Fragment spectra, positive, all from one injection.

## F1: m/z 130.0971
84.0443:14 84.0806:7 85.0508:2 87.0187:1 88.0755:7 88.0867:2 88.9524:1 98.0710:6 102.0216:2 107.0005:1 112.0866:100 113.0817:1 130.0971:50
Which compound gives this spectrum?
Ion formula C5H12N3O+; adduct and structure open. Elutes at 20 s.
Possible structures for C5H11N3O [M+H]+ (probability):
0.25 4-guanidinobutanal, N=C(N)NCCCC=O
0.09 2-hydroxypyrrolidine-1-carboximidamide, N=C(N)N1CCCC1O
0.04 CN1C(N)=NCCC1O (in silico)
0.04 2-(4,5-dihydro-1H-imidazol-2-ylamino)ethanol, OCCNC1=NCCN1
0.04 2-(2-amino-4,5-dihydroimidazol-1-yl)ethanol, NC1=NCCN1CCO
0.54 none of these
Peaks:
m/z 84.0443 C4H6NO+
m/z 88.0755 C4H10NO+
m/z 98.0710 C4H8N3+
m/z 112.0866 C5H10N3+
m/z 130.0971 C5H12N3O+ precursor

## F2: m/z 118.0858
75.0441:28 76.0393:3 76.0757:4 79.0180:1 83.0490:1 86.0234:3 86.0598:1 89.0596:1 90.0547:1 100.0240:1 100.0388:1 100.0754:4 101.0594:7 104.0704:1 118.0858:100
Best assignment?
Ion formula C5H12NO2+; adduct and structure open. Elutes at 24 s.
Peaks:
m/z 75.0441 C3H7O2+
m/z 76.0393 C2H6NO2+
m/z 76.0757 C3H10NO+
m/z 86.0598 C4H8NO+
m/z 90.0547 C3H8NO2+
m/z 100.0754 C5H10NO+
m/z 101.0594 C5H9O2+
m/z 118.0858 C5H12NO2+ precursor

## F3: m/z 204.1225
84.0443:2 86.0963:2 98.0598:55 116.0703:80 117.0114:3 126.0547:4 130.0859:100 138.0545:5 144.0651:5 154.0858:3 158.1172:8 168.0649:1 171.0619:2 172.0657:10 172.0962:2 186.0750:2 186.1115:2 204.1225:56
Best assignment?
Ion formula C9H18NO4+; adduct and structure open. Elutes at 25 s.
Peaks:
m/z 98.0598 C5H8NO+
m/z 116.0703 C5H10NO2+
m/z 126.0547 C6H8NO2+
m/z 130.0859 C6H12NO2+
m/z 138.0545 C7H8NO2+
m/z 144.0651 C6H10NO3+
m/z 158.1172 C8H16NO2+
m/z 204.1225 C9H18NO4+ precursor

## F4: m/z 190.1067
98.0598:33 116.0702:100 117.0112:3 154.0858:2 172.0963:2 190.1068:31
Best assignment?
Ion formula C8H16NO4+; adduct and structure open. Elutes at 28 s.
Peaks:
m/z 98.0598 C5H8NO+
m/z 116.0702 C5H10NO2+
m/z 190.1068 C8H16NO4+ precursor

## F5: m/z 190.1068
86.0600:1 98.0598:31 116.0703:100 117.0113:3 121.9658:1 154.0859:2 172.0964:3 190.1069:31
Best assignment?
Ion formula C8H16NO4+; adduct and structure open. Elutes at 34 s.
Peaks:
m/z 98.0598 C5H8NO+
m/z 116.0703 C5H10NO2+
m/z 190.1069 C8H16NO4+ precursor

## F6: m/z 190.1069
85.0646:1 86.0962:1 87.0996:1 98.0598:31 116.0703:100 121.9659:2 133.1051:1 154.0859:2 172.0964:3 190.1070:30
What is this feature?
Ion formula C8H16NO4+; adduct and structure open. Elutes at 39 s.
Peaks:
m/z 98.0598 C5H8NO+
m/z 116.0703 C5H10NO2+
m/z 190.1070 C8H16NO4+ precursor

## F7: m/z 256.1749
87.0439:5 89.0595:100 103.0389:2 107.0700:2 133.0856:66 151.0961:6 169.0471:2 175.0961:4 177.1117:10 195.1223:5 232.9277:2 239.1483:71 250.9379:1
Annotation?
pentaethylene glycol, OCCOCCOCCOCCOCCO; C10H22O6, [M+NH4]+. No standard was run. Elutes at 41 s.
Possible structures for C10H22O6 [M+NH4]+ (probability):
0.91 pentaethylene glycol, OCCOCCOCCOCCOCCO
0.09 none of these
Peaks:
m/z 87.0439 C4H7O2+
m/z 89.0595 C4H9O2+ (*CCOCCO)
m/z 133.0856 C6H13O3+ (*CCOCCOCCO)
m/z 151.0961 C6H15O4+ (*OCCOCCOCCO)
m/z 175.0961 C8H15O4+
m/z 177.1117 C8H17O4+ (*CCOCCOCCOCCO)
m/z 195.1223 C8H19O5+ (*OCCOCCOCCOCCO)
m/z 239.1483 C10H23O6+

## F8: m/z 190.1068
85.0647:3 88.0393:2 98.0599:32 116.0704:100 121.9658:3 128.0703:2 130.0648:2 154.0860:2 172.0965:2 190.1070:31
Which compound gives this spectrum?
Ion formula C8H16NO4+; adduct and structure open. Elutes at 45 s.
Peaks:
m/z 98.0599 C5H8NO+
m/z 116.0704 C5H10NO2+
m/z 190.1070 C8H16NO4+ precursor

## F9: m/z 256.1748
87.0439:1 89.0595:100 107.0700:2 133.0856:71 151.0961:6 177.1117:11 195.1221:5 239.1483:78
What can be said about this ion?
pentaethylene glycol, OCCOCCOCCOCCOCCO; C10H22O6, [M+NH4]+. No standard was run. Class: Organooxygen compounds. Elutes at 47 s.
Possible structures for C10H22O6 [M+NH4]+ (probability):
0.91 pentaethylene glycol, OCCOCCOCCOCCOCCO
0.09 none of these
Peaks:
m/z 89.0595 C4H9O2+ (*CCOCCO)
m/z 133.0856 C6H13O3+ (*CCOCCOCCO)
m/z 151.0961 C6H15O4+ (*OCCOCCOCCO)
m/z 177.1117 C8H17O4+ (*CCOCCOCCOCCO)
m/z 195.1221 C8H19O5+ (*OCCOCCOCCOCCO)
m/z 239.1483 C10H23O6+

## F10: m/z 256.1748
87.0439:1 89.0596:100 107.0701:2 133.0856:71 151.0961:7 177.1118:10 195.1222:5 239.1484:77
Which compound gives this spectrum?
pentaethylene glycol, OCCOCCOCCOCCOCCO; C10H22O6, [M+NH4]+. No standard was run. Elutes at 53 s.
Possible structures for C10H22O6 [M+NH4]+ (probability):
0.91 pentaethylene glycol, OCCOCCOCCOCCOCCO
0.09 none of these
Peaks:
m/z 89.0596 C4H9O2+ (*CCOCCO)
m/z 133.0856 C6H13O3+ (*CCOCCOCCO)
m/z 151.0961 C6H15O4+ (*OCCOCCOCCO)
m/z 177.1118 C8H17O4+ (*CCOCCOCCOCCO)
m/z 195.1222 C8H19O5+ (*OCCOCCOCCOCCO)
m/z 239.1484 C10H23O6+

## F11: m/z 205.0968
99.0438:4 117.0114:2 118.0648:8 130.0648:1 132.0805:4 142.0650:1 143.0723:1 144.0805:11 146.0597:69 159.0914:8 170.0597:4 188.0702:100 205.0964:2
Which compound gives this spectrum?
C11H12N2O2, seen as [M+H]+. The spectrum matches Tryptophan, NC(Cc1c[nH]c2ccccc12)C(=O)O (MSI level 2). The spectrum does not separate it from O=C(O)CNCc1c[nH]c2ccccc12. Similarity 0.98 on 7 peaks. Elutes at 54 s.
Peaks:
m/z 118.0648 C8H8N+
m/z 130.0648 C9H8N+
m/z 132.0805 C9H10N+
m/z 142.0650 C10H8N+
m/z 144.0805 C10H10N+
m/z 146.0597 C9H8NO+
m/z 159.0914 C10H11N2+
m/z 170.0597 C11H8NO+
m/z 188.0702 C11H10NO2+
m/z 205.0964 C11H13N2O2+ precursor

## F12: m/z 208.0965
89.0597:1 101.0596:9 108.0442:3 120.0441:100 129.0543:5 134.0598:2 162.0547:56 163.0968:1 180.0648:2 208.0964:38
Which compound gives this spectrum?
Ion formula C11H14NO3+; adduct and structure open. Elutes at 57 s.
Peaks:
m/z 101.0596 C5H9O2+
m/z 120.0441 C7H6NO+
m/z 129.0543 C6H9O3+
m/z 162.0547 C9H8NO2+
m/z 208.0964 C11H14NO3+ precursor

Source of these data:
Species: Homo sapiens
MS platform: Q Exactive
Sample: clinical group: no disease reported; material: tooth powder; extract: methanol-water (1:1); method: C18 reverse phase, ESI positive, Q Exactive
Dataset: phase2 1000 teeth
Keywords: Teeth, Stains
